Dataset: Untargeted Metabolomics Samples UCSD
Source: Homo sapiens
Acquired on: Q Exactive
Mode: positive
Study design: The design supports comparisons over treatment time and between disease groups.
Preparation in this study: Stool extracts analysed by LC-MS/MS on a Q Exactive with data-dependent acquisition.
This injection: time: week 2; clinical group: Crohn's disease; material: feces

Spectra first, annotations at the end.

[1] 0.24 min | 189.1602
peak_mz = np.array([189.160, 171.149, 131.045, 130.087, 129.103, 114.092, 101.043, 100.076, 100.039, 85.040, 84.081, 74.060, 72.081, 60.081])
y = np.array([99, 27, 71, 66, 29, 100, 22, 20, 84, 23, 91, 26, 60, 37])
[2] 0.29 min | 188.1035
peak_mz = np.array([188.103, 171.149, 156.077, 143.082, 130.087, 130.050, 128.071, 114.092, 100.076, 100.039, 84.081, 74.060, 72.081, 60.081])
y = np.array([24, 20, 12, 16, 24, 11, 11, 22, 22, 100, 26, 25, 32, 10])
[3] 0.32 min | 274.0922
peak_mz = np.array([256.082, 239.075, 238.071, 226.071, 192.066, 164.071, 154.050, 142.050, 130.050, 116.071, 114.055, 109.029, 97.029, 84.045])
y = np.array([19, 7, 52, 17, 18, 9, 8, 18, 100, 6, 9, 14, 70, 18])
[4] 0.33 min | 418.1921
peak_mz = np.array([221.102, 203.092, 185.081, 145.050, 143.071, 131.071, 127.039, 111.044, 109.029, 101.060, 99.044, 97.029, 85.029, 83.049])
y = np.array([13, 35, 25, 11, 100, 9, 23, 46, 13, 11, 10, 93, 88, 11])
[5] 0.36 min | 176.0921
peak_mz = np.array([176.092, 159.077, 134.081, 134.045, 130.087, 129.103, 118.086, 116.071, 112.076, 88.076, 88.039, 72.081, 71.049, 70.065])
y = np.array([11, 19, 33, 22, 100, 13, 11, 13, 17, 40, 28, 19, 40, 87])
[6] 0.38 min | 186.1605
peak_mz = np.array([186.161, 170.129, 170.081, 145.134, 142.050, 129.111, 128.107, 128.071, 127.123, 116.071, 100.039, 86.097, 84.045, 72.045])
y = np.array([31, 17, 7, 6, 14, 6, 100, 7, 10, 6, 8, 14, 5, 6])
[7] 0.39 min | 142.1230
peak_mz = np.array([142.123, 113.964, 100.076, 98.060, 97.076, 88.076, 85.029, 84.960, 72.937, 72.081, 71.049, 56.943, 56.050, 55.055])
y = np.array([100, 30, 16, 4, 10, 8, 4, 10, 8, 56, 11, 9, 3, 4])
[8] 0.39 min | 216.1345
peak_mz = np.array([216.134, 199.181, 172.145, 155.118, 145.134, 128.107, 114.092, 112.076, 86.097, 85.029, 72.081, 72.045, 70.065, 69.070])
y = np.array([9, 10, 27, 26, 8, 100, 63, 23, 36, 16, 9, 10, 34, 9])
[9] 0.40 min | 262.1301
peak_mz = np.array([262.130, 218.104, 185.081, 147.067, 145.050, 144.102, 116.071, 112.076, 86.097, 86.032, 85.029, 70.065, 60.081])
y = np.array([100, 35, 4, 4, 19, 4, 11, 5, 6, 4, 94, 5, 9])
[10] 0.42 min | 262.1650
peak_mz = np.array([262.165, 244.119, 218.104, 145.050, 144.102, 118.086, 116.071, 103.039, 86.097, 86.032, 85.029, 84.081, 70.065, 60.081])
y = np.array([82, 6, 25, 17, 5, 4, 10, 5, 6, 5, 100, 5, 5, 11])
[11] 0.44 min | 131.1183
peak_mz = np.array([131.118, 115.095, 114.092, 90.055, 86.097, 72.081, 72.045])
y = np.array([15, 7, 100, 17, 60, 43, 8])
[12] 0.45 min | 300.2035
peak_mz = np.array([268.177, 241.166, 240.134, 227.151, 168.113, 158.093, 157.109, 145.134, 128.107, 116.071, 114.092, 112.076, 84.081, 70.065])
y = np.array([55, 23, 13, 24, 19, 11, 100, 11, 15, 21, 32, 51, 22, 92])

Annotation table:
1 (189.1602): The ion is C9H21N2O2+. Estimated probability 0.98.
Peak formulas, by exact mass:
  60.081: C3H10N+
  72.081: C4H10N+
  74.060: C3H8NO+
  84.081: C5H10N+
  85.040: C3H5N2O+
  100.039: C4H6NO2+ (loss of C5H15N)
  100.076: C5H10NO+ (loss of C4H11NO)
  114.092: C6H12NO+ (loss of C3H9NO)
  129.103: C6H13N2O+ (loss of C3H8O)
  130.087: C6H12NO2+ (loss of C3H9N)
  171.149: C9H19N2O+ (loss of H2O)
  189.160: C9H21N2O2+ (precursor)
2 (188.1035): Likely formula C7H13N3O3 ([M+H]+, ion C7H14N3O3+).
Peak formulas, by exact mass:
  60.081: C3H10N+
  72.081: C4H10N+
  74.060: C3H8NO+
  84.081: C5H10N+
  100.039: C4H6NO2+ (loss of C3H8N2O)
  100.076: C5H10NO+ (loss of C2H4N2O2)
  114.092: C6H12NO+ (loss of CH2N2O2)
  128.071: C6H10NO2+ (loss of CH4N2O)
  130.050: C5H8NO3+ (loss of C2H6N2)
  130.087: C6H12NO2+ (loss of CH2N2O)
  143.082: C6H11N2O2+ (loss of CH3NO)
  156.077: C6H10N3O2+ (loss of CH4O)
  188.103: C7H14N3O3+ (precursor)
3 (274.0922): The ion is C11H16NO7+. Likely class: Carboxylic acids and derivatives. Estimated probability 0.99.
Structure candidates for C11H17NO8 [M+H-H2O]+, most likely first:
  0.12 N-Fructosyl pyroglutamate, O=C(O)C1CCC(=O)N1CC1(O)OC(CO)C(O)C1O
  0.07 O=C(O)C1CCC(=O)N1CC1(O)OCC(O)C(O)C1O
  0.04 O=C(CN1C(=O)CCC1C(=O)O)C(O)C(O)C(O)CO
  0.77 not listed
Peak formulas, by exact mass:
  84.045: C4H6NO+
  97.029: C5H5O2+
  109.029: C6H5O2+
  114.055: C5H8NO2+
  116.071: C5H10NO2+
  130.050: C5H8NO3+
  142.050: C6H8NO3+
  154.050: C7H8NO3+
  164.071: C9H10NO2+
  192.066: C10H10NO3+ (loss of CH6O4)
  226.071: C10H12NO5+ (loss of CH4O2)
  238.071: C11H12NO5+ (loss of 2 H2O)
  256.082: C11H14NO6+ (loss of H2O)
4 (418.1921): Likely formula C15H28O12 ([M+NH4]+, ion C15H32NO12+).
Structure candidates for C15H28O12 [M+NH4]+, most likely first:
  0.05 CC(O)COC1C(O)C(CO)OC(OC2C(CO)OC(O)C(O)C2O)C1O
  0.05 CC(O)COCC1OC(OC2(CO)OC(CO)C(O)C2O)C(O)C(O)C1O
  0.04 CC(O)COC1C(OC2C(CO)OC(O)C(O)C2O)OC(CO)C(O)C1O
  0.86 not listed
Peak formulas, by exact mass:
  83.049: C5H7O+
  85.029: C4H5O2+
  97.029: C5H5O2+
  99.044: C5H7O2+
  101.060: C5H9O2+
  109.029: C6H5O2+
  111.044: C6H7O2+
  127.039: C6H7O3+
  131.071: C6H11O3+
  143.071: C7H11O3+
  145.050: C6H9O4+
  185.081: C9H13O4+
  203.092: C9H15O5+
  221.102: C9H17O6+
5 (176.0921): Likely formula C7H13NO4 ([M+H]+, ion C7H14NO4+).
Structure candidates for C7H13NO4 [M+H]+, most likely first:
  0.11 5-acetamido-2-hydroxypentanoic acid, CC(=O)NCCCC(O)C(=O)O
  0.07 2-acetamido-5-hydroxypentanoic acid, CC(=O)NC(CCCO)C(=O)O (in silico)
  0.82 not listed
Peak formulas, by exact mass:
  70.065: C4H8N+
  71.049: C4H7O+
  72.081: C4H10N+
  88.039: C3H6NO2+ (loss of C4H8O2)
  88.076: C4H10NO+ (loss of C3H4O3)
  112.076: C6H10NO+ (loss of CH2O2 + H2O)
  116.071: C5H10NO2+ (loss of C2H4O2)
  118.086: C5H12NO2+ (loss of C2H2O2)
  130.087: C6H12NO2+ (loss of CH2O2)
  134.045: C4H8NO4+ (loss of C3H6)
  134.081: C5H12NO3+ (loss of C2H2O)
  176.092: C7H14NO4+ (precursor)
6 (186.1605): Likely formula C9H19N3O ([M+H]+, ion C9H20N3O+). Estimated probability 0.90.
Peak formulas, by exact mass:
  72.045: C3H6NO+
  84.045: C4H6NO+
  86.097: C5H12N+
  127.123: C7H15N2+ (loss of C2H5NO)
  128.107: C7H14NO+ (loss of C2H6N2)
  145.134: C7H17N2O+ (loss of C2H3N)
  170.129: C8H16N3O+ (loss of CH4)
  186.161: C9H20N3O+ (precursor)
7 (142.1230): The ion is C8H16NO+.
Structure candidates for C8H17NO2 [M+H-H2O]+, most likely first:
  0.10 N-(3-hydroxybutyl)butanamide, CCCC(=O)NCCC(C)O
  0.90 not listed
Peak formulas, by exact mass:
  55.055: C4H7+ (loss of C4H9NO)
  56.050: C3H6N+ (loss of C5H10O)
  71.049: C4H7O+ (loss of C4H9N)
  72.081: C4H10N+ (loss of C4H6O)
  88.076: C4H10NO+ (loss of C4H6)
  98.060: C5H8NO+ (loss of C3H8)
  100.076: C5H10NO+ (loss of C3H6)
  142.123: C8H16NO+ (precursor)
8 (216.1345): Likely formula C9H17N3O3 ([M+H]+, ion C9H18N3O3+).
Peak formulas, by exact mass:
  69.070: C5H9+
  70.065: C4H8N+
  72.045: C3H6NO+
  72.081: C4H10N+
  85.029: C4H5O2+
  86.097: C5H12N+
  112.076: C6H10NO+
  114.092: C6H12NO+
  128.107: C7H14NO+ (loss of C2H4N2O2)
  145.134: C7H17N2O+ (loss of C2HNO2)
  155.118: C8H15N2O+ (loss of CH3NO2)
  172.145: C8H18N3O+ (loss of CO2)
  216.134: C9H18N3O3+ (precursor)
9 (262.1301): Level 4: C12H15N5O2 | [M+H]+.
Peak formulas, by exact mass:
  60.081: C3H10N+
  70.065: C4H8N+
  85.029: C4H5O2+
  86.097: C5H12N+
  112.076: C6H10NO+
  116.071: C5H10NO2+
  147.067: C7H7N4+
  218.104: C10H12N5O+ (loss of C2H4O)
  262.130: C12H16N5O2+ (precursor)
10 (262.1650): Level 3: CAR 5:0;O | C12H23NO5 | [M+H]+. Only the carbons, unsaturation and extra oxygens of the chain are known.
Peak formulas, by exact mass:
  60.081: C3H10N+
  70.065: C4H8N+
  84.081: C5H10N+
  85.029: C4H5O2+
  86.097: C5H12N+
  103.039: C4H7O3+
  116.071: C5H10NO2+
  118.086: C5H12NO2+
  144.102: C7H14NO2+
  145.050: C6H9O4+
  262.165: C12H24NO5+ (precursor)
11 (131.1183): The ion is C6H15N2O+. Likely class: Carboximidic acids and derivatives. May be an in-source fragment.
Peak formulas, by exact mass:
  72.045: C3H6NO+ (loss of C3H9N)
  72.081: C4H10N+ (loss of C2H5NO)
  86.097: C5H12N+ (loss of CH3NO)
  114.092: C6H12NO+ (loss of NH3)
  131.118: C6H15N2O+ (precursor)
12 (300.2035): Tentative composition C13H26N5O3+.
Peak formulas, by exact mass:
  70.065: C4H8N+
  84.081: C5H10N+
  112.076: C6H10NO+
  114.092: C6H12NO+
  116.071: C5H10NO2+
  128.107: C7H14NO+
  145.134: C7H17N2O+
  157.109: C6H13N4O+
  158.093: C6H12N3O2+
  168.113: C8H14N3O+
  227.151: C10H19N4O2+ (loss of C3H7NO)
  240.134: C11H18N3O3+ (loss of C2H8N2)
  241.166: C11H21N4O2+ (loss of C2H5NO)
  268.177: C12H22N5O2+ (loss of CH4O)
